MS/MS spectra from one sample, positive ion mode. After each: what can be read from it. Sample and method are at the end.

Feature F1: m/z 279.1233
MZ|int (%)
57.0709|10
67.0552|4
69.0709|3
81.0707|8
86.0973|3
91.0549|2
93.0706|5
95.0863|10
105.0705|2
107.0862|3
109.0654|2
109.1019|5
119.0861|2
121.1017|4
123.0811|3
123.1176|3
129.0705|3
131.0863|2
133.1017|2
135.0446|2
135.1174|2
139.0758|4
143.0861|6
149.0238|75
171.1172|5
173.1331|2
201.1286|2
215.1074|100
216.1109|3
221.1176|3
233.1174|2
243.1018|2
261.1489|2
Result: Likely formula C15H18O5 ([M+H]+, ion C15H19O5+). RT 14.1 min.
Fragment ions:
- 57.0709 = C4H9+
- 81.0707 = C6H9+
- 93.0706 = C7H9+
- 95.0863 = C7H11+
- 109.1019 = C8H13+
- 143.0861 = C11H11+
- 149.0238 = C8H5O3+
- 171.1172 = C13H15+
- 215.1074 = C14H15O2+

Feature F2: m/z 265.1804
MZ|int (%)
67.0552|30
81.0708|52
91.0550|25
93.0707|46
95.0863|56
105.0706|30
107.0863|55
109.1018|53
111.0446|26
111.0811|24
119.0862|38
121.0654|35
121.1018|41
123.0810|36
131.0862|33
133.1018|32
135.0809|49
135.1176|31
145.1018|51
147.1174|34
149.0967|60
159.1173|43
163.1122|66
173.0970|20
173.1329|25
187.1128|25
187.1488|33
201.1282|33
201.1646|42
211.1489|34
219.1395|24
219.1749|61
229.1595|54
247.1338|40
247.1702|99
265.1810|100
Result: Composition C16H25O3+; not identified further. RT 14.1 min.
Fragment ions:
- 67.0552 = C5H7+
- 81.0708 = C6H9+
- 91.0550 = C7H7+
- 93.0707 = C7H9+
- 95.0863 = C7H11+
- 105.0706 = C8H9+
- 107.0863 = C8H11+
- 109.1018 = C8H13+
- 111.0446 = C6H7O2+
- 111.0811 = C7H11O+
- 119.0862 = C9H11+
- 121.0654 = C8H9O+
- 121.1018 = C9H13+
- 123.0810 = C8H11O+
- 131.0862 = C10H11+
- 133.1018 = C10H13+
- 135.0809 = C9H11O+
- 135.1176 = C10H15+
- 145.1018 = C11H13+
- 147.1174 = C11H15+
- 149.0967 = C10H13O+
- 159.1173 = C12H15+
- 163.1122 = C11H15O+
- 173.1329 = C13H17+
- 187.1128 = C13H15O+
- 187.1488 = C14H19+
- 201.1282 = C14H17O+
- 201.1646 = C15H21+
- 211.1489 = C16H19+
- 219.1395 = C14H19O2+
- 219.1749 = C15H23O+
- 229.1595 = C16H21O+
- 247.1702 = C16H23O2+
- 265.1810 = precursor

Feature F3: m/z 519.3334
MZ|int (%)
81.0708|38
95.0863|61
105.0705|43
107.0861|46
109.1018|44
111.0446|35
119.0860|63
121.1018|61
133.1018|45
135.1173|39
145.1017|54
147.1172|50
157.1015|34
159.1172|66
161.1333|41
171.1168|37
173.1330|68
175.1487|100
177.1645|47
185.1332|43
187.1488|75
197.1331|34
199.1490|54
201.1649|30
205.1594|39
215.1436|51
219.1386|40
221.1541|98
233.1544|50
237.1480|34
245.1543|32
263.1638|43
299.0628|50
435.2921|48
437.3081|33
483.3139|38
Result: Tentative composition C30H47O7+. RT 14.1 min.
Fragment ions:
- 81.0708 = C6H9+
- 95.0863 = C7H11+
- 105.0705 = C8H9+
- 107.0861 = C8H11+
- 109.1018 = C8H13+
- 111.0446 = C6H7O2+
- 119.0860 = C9H11+
- 121.1018 = C9H13+
- 133.1018 = C10H13+
- 135.1173 = C10H15+
- 145.1017 = C11H13+
- 147.1172 = C11H15+
- 157.1015 = C12H13+
- 159.1172 = C12H15+
- 161.1333 = C12H17+
- 173.1330 = C13H17+
- 175.1487 = C13H19+
- 177.1645 = C13H21+
- 185.1332 = C14H17+
- 187.1488 = C14H19+
- 197.1331 = C15H17+
- 199.1490 = C15H19+
- 201.1649 = C15H21+
- 205.1594 = C14H21O+
- 215.1436 = C15H19O+
- 219.1386 = C14H19O2+
- 221.1541 = C14H21O2+
- 233.1544 = C15H21O2+
- 245.1543 = C16H21O2+
- 435.2921 = C29H39O3+
- 437.3081 = C29H41O3+
- 483.3139 = C30H43O5+

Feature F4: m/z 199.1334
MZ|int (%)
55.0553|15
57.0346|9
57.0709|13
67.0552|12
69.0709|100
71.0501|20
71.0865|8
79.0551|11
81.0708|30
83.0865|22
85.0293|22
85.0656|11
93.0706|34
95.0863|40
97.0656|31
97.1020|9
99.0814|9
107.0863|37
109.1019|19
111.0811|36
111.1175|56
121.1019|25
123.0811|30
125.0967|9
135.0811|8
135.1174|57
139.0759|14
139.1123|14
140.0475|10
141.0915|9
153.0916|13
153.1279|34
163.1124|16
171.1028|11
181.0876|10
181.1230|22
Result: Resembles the [M+H-H2O]+ spectrum of 10-Hydroxydecanoic acid (O=C(O)CCCCCCCCCO, m/z 171.1380); the precursor differs by +CO. Ion formula C11H19O3+. The link is tentative. RT 14.1 min.
Fragment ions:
- 55.0553 = C4H7+
- 57.0346 = C3H5O+
- 57.0709 = C4H9+
- 67.0552 = C5H7+
- 69.0709 = C5H9+
- 71.0501 = C4H7O+
- 71.0865 = C5H11+
- 79.0551 = C6H7+
- 81.0708 = C6H9+
- 83.0865 = C6H11+
- 85.0293 = C4H5O2+
- 85.0656 = C5H9O+
- 93.0706 = C7H9+
- 95.0863 = C7H11+
- 97.0656 = C6H9O+
- 99.0814 = C6H11O+
- 107.0863 = C8H11+
- 109.1019 = C8H13+
- 111.0811 = C7H11O+
- 111.1175 = C8H15+
- 123.0811 = C8H11O+
- 135.0811 = C9H11O+
- 135.1174 = C10H15+
- 139.0759 = C8H11O2+
- 139.1123 = C9H15O+
- 141.0915 = C8H13O2+
- 153.1279 = C10H17O+
- 163.1124 = C11H15O+
- 171.1028 = C9H15O3+
- 181.1230 = C11H17O2+

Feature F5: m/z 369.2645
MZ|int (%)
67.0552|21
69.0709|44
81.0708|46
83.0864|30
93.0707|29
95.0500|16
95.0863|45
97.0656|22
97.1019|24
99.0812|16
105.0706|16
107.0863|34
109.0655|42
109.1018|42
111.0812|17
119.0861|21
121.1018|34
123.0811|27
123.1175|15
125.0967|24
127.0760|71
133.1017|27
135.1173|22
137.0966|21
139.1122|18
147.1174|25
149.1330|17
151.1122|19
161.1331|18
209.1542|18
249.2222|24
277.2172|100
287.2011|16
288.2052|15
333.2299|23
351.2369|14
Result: Composition C21H37O5+; not identified further. RT 14.1 min.
Fragment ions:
- 67.0552 = C5H7+
- 69.0709 = C5H9+
- 81.0708 = C6H9+
- 83.0864 = C6H11+
- 93.0707 = C7H9+
- 95.0500 = C6H7O+
- 95.0863 = C7H11+
- 97.0656 = C6H9O+
- 97.1019 = C7H13+
- 99.0812 = C6H11O+
- 105.0706 = C8H9+
- 107.0863 = C8H11+
- 109.0655 = C7H9O+
- 109.1018 = C8H13+
- 111.0812 = C7H11O+
- 119.0861 = C9H11+
- 121.1018 = C9H13+
- 123.0811 = C8H11O+
- 123.1175 = C9H15+
- 125.0967 = C8H13O+
- 127.0760 = C7H11O2+
- 133.1017 = C10H13+
- 135.1173 = C10H15+
- 137.0966 = C9H13O+
- 139.1122 = C9H15O+
- 147.1174 = C11H15+
- 149.1330 = C11H17+
- 151.1122 = C10H15O+
- 161.1331 = C12H17+
- 209.1542 = C13H21O2+
- 249.2222 = C17H29O+
- 277.2172 = C18H29O2+
- 287.2011 = C19H27O2+

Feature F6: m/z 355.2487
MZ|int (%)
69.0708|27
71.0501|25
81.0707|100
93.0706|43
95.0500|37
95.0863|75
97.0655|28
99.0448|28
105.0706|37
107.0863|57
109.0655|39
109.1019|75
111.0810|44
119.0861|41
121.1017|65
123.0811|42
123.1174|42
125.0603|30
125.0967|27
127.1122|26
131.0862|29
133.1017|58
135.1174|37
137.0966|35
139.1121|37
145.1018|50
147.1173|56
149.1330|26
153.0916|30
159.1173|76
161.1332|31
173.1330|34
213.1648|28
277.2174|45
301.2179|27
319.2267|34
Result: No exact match. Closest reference: Sterebin A, CC(=O)C=CC1C(C)(O)C(O)C(O)C2C(C)(C)CCCC21C ([M+H]+ 311.2217), shifted by +44.0262 (+C2H4O). That gives C20H34O5 ([M+H]+). Treat the relationship as a lead only. RT 14.1 min.
Fragment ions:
- 69.0708 = C5H9+
- 71.0501 = C4H7O+
- 81.0707 = C6H9+
- 93.0706 = C7H9+
- 95.0500 = C6H7O+
- 95.0863 = C7H11+
- 97.0655 = C6H9O+
- 99.0448 = C5H7O2+
- 105.0706 = C8H9+
- 107.0863 = C8H11+
- 109.0655 = C7H9O+
- 109.1019 = C8H13+
- 111.0810 = C7H11O+
- 119.0861 = C9H11+
- 121.1017 = C9H13+
- 123.0811 = C8H11O+
- 123.1174 = C9H15+
- 125.0967 = C8H13O+
- 127.1122 = C8H15O+
- 131.0862 = C10H11+
- 133.1017 = C10H13+
- 135.1174 = C10H15+
- 137.0966 = C9H13O+
- 139.1121 = C9H15O+
- 145.1018 = C11H13+
- 147.1173 = C11H15+
- 153.0916 = C9H13O2+
- 159.1173 = C12H15+
- 173.1330 = C13H17+

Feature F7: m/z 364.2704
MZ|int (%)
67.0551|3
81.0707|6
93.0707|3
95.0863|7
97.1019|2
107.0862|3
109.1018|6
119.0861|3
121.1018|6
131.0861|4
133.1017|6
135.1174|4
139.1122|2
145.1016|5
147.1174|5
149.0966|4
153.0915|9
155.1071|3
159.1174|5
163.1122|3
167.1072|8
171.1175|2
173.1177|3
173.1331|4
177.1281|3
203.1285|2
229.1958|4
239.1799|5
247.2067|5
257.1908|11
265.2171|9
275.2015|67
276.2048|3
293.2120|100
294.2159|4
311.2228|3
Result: Likely formula C18H34O6 ([M+NH4]+, ion C18H38NO6+). RT 14.2 min.
Fragment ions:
- 81.0707 = C6H9+
- 95.0863 = C7H11+
- 109.1018 = C8H13+
- 121.1018 = C9H13+
- 133.1017 = C10H13+
- 145.1016 = C11H13+
- 147.1174 = C11H15+
- 149.0966 = C10H13O+
- 153.0915 = C9H13O2+
- 159.1174 = C12H15+
- 167.1072 = C10H15O2+
- 247.2067 = C17H27O+
- 265.2171 = C17H29O2+
- 275.2015 = C18H27O2+
- 293.2120 = C18H29O3+
Chance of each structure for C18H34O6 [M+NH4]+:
- Phloionic acid, O=C(O)CCCCCCCC(O)C(O)CCCCCCCC(=O)O: 30%
- other: 70%

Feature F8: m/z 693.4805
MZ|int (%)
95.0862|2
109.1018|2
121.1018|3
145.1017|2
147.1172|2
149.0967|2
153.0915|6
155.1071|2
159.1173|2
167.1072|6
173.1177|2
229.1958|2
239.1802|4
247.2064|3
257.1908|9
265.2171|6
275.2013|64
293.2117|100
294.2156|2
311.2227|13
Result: Composition C36H69O12+; not identified further. RT 14.2 min.
Fragment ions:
- 153.0915 = C9H13O2+
- 167.1072 = C10H15O2+
- 257.1908 = C18H25O+
- 265.2171 = C17H29O2+
- 275.2013 = C18H27O2+
- 293.2117 = C18H29O3+
- 311.2227 = C18H31O4+
Chance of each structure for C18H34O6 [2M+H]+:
- Phloionic acid, O=C(O)CCCCCCCC(O)C(O)CCCCCCCC(=O)O: 20%
- other: 80%

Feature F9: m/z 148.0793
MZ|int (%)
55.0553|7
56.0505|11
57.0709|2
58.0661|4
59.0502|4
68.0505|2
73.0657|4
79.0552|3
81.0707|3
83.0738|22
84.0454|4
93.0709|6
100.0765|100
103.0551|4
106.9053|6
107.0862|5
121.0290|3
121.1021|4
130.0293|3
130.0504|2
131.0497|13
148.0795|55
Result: Likely formula C6H13NOS ([M+H]+, ion C6H14NOS+). RT 14.2 min.
Fragment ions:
- 55.0553 = C4H7+
- 56.0505 = C3H6N+
- 59.0502 = C3H7O+
- 73.0657 = C4H9O+
- 84.0454 = C4H6NO+
- 100.0765 = C5H10NO+
- 148.0795 = precursor

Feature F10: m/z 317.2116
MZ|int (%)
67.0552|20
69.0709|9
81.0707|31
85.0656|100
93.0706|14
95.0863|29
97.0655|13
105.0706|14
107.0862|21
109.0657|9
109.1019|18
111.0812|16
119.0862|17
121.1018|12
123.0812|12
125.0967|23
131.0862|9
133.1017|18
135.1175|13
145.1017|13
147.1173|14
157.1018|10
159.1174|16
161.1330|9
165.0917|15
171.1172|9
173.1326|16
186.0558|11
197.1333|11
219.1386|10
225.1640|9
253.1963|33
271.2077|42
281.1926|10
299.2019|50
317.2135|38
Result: Composition C20H29O3+; not identified further. RT 14.2 min.
Fragment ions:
- 67.0552 = C5H7+
- 69.0709 = C5H9+
- 81.0707 = C6H9+
- 85.0656 = C5H9O+
- 93.0706 = C7H9+
- 95.0863 = C7H11+
- 97.0655 = C6H9O+
- 105.0706 = C8H9+
- 107.0862 = C8H11+
- 109.0657 = C7H9O+
- 109.1019 = C8H13+
- 111.0812 = C7H11O+
- 119.0862 = C9H11+
- 121.1018 = C9H13+
- 123.0812 = C8H11O+
- 125.0967 = C8H13O+
- 131.0862 = C10H11+
- 133.1017 = C10H13+
- 135.1175 = C10H15+
- 145.1017 = C11H13+
- 147.1173 = C11H15+
- 157.1018 = C12H13+
- 159.1174 = C12H15+
- 161.1330 = C12H17+
- 165.0917 = C10H13O2+
- 171.1172 = C13H15+
- 173.1326 = C13H17+
- 197.1333 = C15H17+
- 219.1386 = C14H19O2+
- 225.1640 = C17H21+
- 253.1963 = C19H25+
- 271.2077 = C19H27O+
- 281.1926 = C20H25O+
- 299.2019 = C20H27O2+
- 317.2135 = precursor

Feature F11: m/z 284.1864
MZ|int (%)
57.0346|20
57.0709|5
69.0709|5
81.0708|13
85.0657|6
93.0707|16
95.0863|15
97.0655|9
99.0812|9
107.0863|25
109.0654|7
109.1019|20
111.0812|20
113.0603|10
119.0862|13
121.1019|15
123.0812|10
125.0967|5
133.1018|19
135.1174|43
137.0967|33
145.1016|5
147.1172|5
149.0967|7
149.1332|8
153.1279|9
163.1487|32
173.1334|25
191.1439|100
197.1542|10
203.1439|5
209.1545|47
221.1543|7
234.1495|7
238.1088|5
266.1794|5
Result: Composition C15H26NO4+; not identified further. RT 14.2 min.
Fragment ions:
- 57.0346 = C3H5O+
- 57.0709 = C4H9+
- 69.0709 = C5H9+
- 81.0708 = C6H9+
- 85.0657 = C5H9O+
- 93.0707 = C7H9+
- 95.0863 = C7H11+
- 97.0655 = C6H9O+
- 99.0812 = C6H11O+
- 107.0863 = C8H11+
- 109.0654 = C7H9O+
- 109.1019 = C8H13+
- 111.0812 = C7H11O+
- 113.0603 = C6H9O2+
- 119.0862 = C9H11+
- 121.1019 = C9H13+
- 123.0812 = C8H11O+
- 125.0967 = C8H13O+
- 133.1018 = C10H13+
- 135.1174 = C10H15+
- 137.0967 = C9H13O+
- 145.1016 = C11H13+
- 147.1172 = C11H15+
- 149.0967 = C10H13O+
- 149.1332 = C11H17+
- 153.1279 = C10H17O+
- 163.1487 = C12H19+
- 173.1334 = C13H17+
- 191.1439 = C13H19O+
- 197.1542 = C12H21O2+
- 203.1439 = C14H19O+
- 209.1545 = C13H21O2+
- 221.1543 = C14H21O2+
- 234.1495 = C14H20NO2+

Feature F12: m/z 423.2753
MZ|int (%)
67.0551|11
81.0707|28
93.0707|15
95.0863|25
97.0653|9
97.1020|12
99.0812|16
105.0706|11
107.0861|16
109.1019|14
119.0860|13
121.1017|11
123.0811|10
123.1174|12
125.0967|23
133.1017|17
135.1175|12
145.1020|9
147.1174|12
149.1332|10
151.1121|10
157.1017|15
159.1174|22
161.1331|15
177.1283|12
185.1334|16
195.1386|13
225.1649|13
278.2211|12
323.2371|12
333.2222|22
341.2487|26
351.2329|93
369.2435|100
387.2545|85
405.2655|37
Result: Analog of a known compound (CC(CCC(=O)O)C1CCC2C3C(=O)C(O)C4CC(O)CCC4(C)C3CCC12C); mass difference +15.9949, +O. Ion C24H39O6+, neutral C24H38O6. The link is tentative. RT 14.2 min.
Fragment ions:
- 81.0707 = C6H9+
- 93.0707 = C7H9+
- 95.0863 = C7H11+
- 97.0653 = C6H9O+
- 105.0706 = C8H9+
- 107.0861 = C8H11+
- 109.1019 = C8H13+
- 119.0860 = C9H11+
- 121.1017 = C9H13+
- 123.0811 = C8H11O+
- 125.0967 = C8H13O+
- 133.1017 = C10H13+
- 135.1175 = C10H15+
- 145.1020 = C11H13+
- 147.1174 = C11H15+
- 149.1332 = C11H17+
- 151.1121 = C10H15O+
- 157.1017 = C12H13+
- 159.1174 = C12H15+
- 161.1331 = C12H17+
- 177.1283 = C12H17O+
- 185.1334 = C14H17+
- 195.1386 = C12H19O2+
- 225.1649 = C17H21+
- 333.2222 = C24H29O+
- 341.2487 = C23H33O2+
- 351.2329 = C24H31O2+
- 369.2435 = C24H33O3+
- 387.2545 = C24H35O4+
- 405.2655 = C24H37O5+

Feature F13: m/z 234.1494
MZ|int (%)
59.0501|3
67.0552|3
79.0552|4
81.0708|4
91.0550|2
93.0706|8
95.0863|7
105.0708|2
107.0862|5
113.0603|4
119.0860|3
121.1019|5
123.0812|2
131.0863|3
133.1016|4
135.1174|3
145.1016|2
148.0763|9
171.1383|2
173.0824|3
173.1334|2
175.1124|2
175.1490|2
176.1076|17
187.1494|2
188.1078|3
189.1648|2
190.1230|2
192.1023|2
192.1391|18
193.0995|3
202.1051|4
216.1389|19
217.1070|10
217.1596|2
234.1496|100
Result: Composition C14H20NO2+; not identified further. RT 14.2 min.
Fragment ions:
- 59.0501 = C3H7O+
- 67.0552 = C5H7+
- 79.0552 = C6H7+
- 81.0708 = C6H9+
- 91.0550 = C7H7+
- 93.0706 = C7H9+
- 95.0863 = C7H11+
- 105.0708 = C8H9+
- 107.0862 = C8H11+
- 113.0603 = C6H9O2+
- 119.0860 = C9H11+
- 121.1019 = C9H13+
- 123.0812 = C8H11O+
- 131.0863 = C10H11+
- 133.1016 = C10H13+
- 135.1174 = C10H15+
- 145.1016 = C11H13+
- 148.0763 = C9H10NO+
- 173.1334 = C13H17+
- 175.1124 = C12H15O+
- 175.1490 = C13H19+
- 176.1076 = C11H14NO+
- 188.1078 = C12H14NO+
- 190.1230 = C12H16NO+
- 192.1023 = C11H14NO2+
- 192.1391 = C12H18NO+
- 216.1389 = C14H18NO+
- 234.1496 = precursor

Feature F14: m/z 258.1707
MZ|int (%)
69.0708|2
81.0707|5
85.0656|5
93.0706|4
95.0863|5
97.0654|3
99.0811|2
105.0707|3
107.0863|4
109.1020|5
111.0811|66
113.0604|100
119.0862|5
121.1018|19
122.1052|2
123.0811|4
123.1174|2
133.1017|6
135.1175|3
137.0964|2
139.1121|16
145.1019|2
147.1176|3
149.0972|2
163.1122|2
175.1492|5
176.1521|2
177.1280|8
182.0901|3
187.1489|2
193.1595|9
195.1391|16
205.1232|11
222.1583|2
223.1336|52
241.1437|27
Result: Composition C13H24NO4+; not identified further. RT 14.2 min.
Fragment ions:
- 81.0707 = C6H9+
- 85.0656 = C5H9O+
- 93.0706 = C7H9+
- 95.0863 = C7H11+
- 109.1020 = C8H13+
- 111.0811 = C7H11O+
- 113.0604 = C6H9O2+
- 119.0862 = C9H11+
- 121.1018 = C9H13+
- 133.1017 = C10H13+
- 139.1121 = C9H15O+
- 177.1280 = C12H17O+
- 195.1391 = C12H19O2+
- 205.1232 = C13H17O2+
- 223.1336 = C13H19O3+
- 241.1437 = C13H21O4+

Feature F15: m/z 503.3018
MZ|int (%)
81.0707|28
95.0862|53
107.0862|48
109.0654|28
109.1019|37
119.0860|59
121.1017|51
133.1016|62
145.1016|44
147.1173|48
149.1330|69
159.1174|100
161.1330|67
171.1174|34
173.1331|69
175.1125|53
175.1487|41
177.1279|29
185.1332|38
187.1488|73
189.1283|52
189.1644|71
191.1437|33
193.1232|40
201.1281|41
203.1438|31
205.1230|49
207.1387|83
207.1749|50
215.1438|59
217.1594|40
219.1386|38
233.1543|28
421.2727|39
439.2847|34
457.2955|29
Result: Likely formula C29H42O7 ([M+H]+, ion C29H43O7+). RT 14.3 min.
Fragment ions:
- 81.0707 = C6H9+
- 95.0862 = C7H11+
- 107.0862 = C8H11+
- 109.0654 = C7H9O+
- 109.1019 = C8H13+
- 119.0860 = C9H11+
- 121.1017 = C9H13+
- 133.1016 = C10H13+
- 145.1016 = C11H13+
- 147.1173 = C11H15+
- 149.1330 = C11H17+
- 159.1174 = C12H15+
- 161.1330 = C12H17+
- 171.1174 = C13H15+
- 173.1331 = C13H17+
- 175.1125 = C12H15O+
- 175.1487 = C13H19+
- 177.1279 = C12H17O+
- 185.1332 = C14H17+
- 187.1488 = C14H19+
- 189.1283 = C13H17O+
- 189.1644 = C14H21+
- 191.1437 = C13H19O+
- 193.1232 = C12H17O2+
- 201.1281 = C14H17O+
- 203.1438 = C14H19O+
- 205.1230 = C13H17O2+
- 207.1387 = C13H19O2+
- 207.1749 = C14H23O+
- 215.1438 = C15H19O+
- 217.1594 = C15H21O+
- 219.1386 = C14H19O2+
- 233.1543 = C15H21O2+
- 439.2847 = C28H39O4+
- 457.2955 = C28H41O5+

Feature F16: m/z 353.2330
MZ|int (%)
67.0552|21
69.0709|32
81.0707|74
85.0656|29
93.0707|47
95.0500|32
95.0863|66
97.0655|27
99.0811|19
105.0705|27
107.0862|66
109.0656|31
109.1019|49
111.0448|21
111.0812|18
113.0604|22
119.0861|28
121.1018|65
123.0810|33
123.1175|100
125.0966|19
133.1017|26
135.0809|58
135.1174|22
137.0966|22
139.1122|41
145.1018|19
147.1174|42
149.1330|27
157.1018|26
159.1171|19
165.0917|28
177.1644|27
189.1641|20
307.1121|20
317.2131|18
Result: Likely formula C20H32O5 ([M+H]+, ion C20H33O5+). RT 14.3 min.
Fragment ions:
- 67.0552 = C5H7+
- 69.0709 = C5H9+
- 81.0707 = C6H9+
- 85.0656 = C5H9O+
- 93.0707 = C7H9+
- 95.0500 = C6H7O+
- 95.0863 = C7H11+
- 97.0655 = C6H9O+
- 99.0811 = C6H11O+
- 105.0705 = C8H9+
- 107.0862 = C8H11+
- 109.0656 = C7H9O+
- 109.1019 = C8H13+
- 111.0448 = C6H7O2+
- 111.0812 = C7H11O+
- 113.0604 = C6H9O2+
- 119.0861 = C9H11+
- 121.1018 = C9H13+
- 123.0810 = C8H11O+
- 123.1175 = C9H15+
- 125.0966 = C8H13O+
- 133.1017 = C10H13+
- 135.0809 = C9H11O+
- 135.1174 = C10H15+
- 137.0966 = C9H13O+
- 139.1122 = C9H15O+
- 145.1018 = C11H13+
- 147.1174 = C11H15+
- 149.1330 = C11H17+
- 157.1018 = C12H13+
- 159.1171 = C12H15+
- 165.0917 = C10H13O2+
- 177.1644 = C13H21+
- 189.1641 = C14H21+
- 317.2131 = C20H29O3+

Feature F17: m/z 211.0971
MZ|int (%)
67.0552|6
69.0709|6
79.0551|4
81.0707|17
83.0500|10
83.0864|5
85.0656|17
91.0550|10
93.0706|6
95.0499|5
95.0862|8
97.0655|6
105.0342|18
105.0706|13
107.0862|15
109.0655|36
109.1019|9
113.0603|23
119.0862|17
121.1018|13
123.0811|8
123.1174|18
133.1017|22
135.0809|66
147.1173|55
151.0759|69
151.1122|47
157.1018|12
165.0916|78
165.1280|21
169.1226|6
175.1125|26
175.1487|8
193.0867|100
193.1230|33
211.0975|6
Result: Composition C11H15O4+; not identified further. RT 14.3 min.
Fragment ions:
- 67.0552 = C5H7+
- 69.0709 = C5H9+
- 79.0551 = C6H7+
- 81.0707 = C6H9+
- 83.0500 = C5H7O+
- 83.0864 = C6H11+
- 85.0656 = C5H9O+
- 91.0550 = C7H7+
- 93.0706 = C7H9+
- 95.0499 = C6H7O+
- 95.0862 = C7H11+
- 97.0655 = C6H9O+
- 105.0342 = C7H5O+
- 105.0706 = C8H9+
- 107.0862 = C8H11+
- 109.0655 = C7H9O+
- 109.1019 = C8H13+
- 113.0603 = C6H9O2+
- 119.0862 = C9H11+
- 121.1018 = C9H13+
- 123.0811 = C8H11O+
- 123.1174 = C9H15+
- 133.1017 = C10H13+
- 135.0809 = C9H11O+
- 151.0759 = C9H11O2+
- 165.0916 = C10H13O2+
- 193.0867 = C11H13O3+
- 211.0975 = precursor

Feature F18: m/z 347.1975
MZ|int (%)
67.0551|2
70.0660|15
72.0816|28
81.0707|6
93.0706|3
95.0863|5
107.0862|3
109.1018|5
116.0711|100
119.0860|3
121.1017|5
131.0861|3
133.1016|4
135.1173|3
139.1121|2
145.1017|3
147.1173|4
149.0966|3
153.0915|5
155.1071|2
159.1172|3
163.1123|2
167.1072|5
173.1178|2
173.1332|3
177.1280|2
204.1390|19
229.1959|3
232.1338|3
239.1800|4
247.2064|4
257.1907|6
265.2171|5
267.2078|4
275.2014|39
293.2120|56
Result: Likely formula C19H26N2O4 ([M+H]+, ion C19H27N2O4+). RT 14.3 min.
Fragment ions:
- 70.0660 = C4H8N+
- 72.0816 = C4H10N+
- 81.0707 = C6H9+
- 95.0863 = C7H11+
- 109.1018 = C8H13+
- 116.0711 = C5H10NO2+
- 121.1017 = C9H13+
- 133.1016 = C10H13+
- 153.0915 = C9H13O2+
- 167.1072 = C10H15O2+
- 204.1390 = C13H18NO+
- 257.1907 = C18H25O+
- 275.2014 = C18H27O2+
Chance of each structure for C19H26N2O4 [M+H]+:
- CC(C)C(NC(=O)CCc1ccccc1)C(=O)N1CCCC1C(=O)O: 24%
- other: 76%

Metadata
Species: Mus musculus
Instrument: Q-Exactive
Preparation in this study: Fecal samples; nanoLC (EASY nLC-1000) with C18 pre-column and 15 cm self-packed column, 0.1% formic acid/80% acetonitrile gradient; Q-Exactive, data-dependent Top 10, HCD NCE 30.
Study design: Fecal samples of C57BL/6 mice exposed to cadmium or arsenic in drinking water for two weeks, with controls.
Material: feces
Strain: C57BL/6
Time: 2 weeks exposure
Medium: drinking water
Method: nanoLC Q-Exactive positive DDA
Dataset: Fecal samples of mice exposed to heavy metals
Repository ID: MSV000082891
